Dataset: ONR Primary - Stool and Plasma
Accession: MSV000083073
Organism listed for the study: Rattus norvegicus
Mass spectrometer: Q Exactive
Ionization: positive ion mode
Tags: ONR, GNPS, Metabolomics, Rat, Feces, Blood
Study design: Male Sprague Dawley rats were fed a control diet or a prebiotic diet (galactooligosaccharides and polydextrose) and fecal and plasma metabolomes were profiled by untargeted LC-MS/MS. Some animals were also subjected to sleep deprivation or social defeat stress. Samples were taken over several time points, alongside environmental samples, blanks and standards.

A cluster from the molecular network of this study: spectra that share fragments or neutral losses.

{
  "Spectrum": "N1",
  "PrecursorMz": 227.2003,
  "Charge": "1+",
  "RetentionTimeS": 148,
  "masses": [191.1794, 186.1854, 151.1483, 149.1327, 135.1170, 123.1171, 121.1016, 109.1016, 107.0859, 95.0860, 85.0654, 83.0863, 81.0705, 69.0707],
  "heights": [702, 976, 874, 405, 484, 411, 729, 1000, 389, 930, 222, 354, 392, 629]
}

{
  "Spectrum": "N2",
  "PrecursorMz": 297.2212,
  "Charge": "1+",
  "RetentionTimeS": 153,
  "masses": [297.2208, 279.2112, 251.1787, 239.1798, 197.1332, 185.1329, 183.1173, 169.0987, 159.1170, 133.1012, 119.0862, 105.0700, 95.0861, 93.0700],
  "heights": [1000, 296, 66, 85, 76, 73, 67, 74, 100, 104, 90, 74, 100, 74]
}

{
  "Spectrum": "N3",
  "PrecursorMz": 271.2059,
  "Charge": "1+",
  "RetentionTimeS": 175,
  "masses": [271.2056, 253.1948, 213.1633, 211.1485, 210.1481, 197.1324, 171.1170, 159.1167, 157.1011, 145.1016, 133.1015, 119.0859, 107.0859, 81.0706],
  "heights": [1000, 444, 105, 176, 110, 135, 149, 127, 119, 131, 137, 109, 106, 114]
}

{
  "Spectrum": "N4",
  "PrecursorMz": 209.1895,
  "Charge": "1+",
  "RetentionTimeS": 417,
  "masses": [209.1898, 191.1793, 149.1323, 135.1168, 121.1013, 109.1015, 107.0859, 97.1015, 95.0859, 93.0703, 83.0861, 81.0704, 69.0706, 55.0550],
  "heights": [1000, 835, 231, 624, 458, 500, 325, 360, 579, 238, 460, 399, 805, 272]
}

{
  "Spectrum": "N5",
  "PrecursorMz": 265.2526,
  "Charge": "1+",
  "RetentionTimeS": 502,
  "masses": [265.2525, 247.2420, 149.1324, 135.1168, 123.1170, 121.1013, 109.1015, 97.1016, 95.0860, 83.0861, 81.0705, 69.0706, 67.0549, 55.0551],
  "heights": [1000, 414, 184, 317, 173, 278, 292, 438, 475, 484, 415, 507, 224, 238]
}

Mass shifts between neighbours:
N5 vs N4: delta m/z 56.0631, +C4H8
N1 vs N4: delta m/z 18.0108, +H2O
N3 vs N4: delta m/z 62.0164, +C5H2
N2 vs N3: delta m/z 26.0153, +C2H2

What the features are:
N5: Assigned ions: 83.0861 C6H11+, 69.0706 C5H9+. Likely formula C18H34O2 ([M+H-H2O]+, ion C18H33O+). Likely class: Fatty Acyls.
N4: Fragment formulas: 191.1793 C14H23+, 135.1168 C10H15+, 69.0706 C5H9+. Ion formula C14H25O+; adduct and structure open. Likely class: Fatty Acyls.
N1: Fragment formulas: 151.1483 C11H19+, 121.1016 C9H13+, 109.1016 C8H13+, 95.0860 C7H11+. Likely formula C14H26O2 ([M+H]+, ion C14H27O2+).
N3: Assigned ions: 253.1948 C19H25+, 211.1485 C16H19+, 171.1170 C13H15+, 133.1015 C10H13+. Ion formula C19H27O+; adduct and structure open. Likely class: Steroids and steroid derivatives.
N2: Ion formula C21H29O+; adduct and structure open. Likely class: Steroids and steroid derivatives.
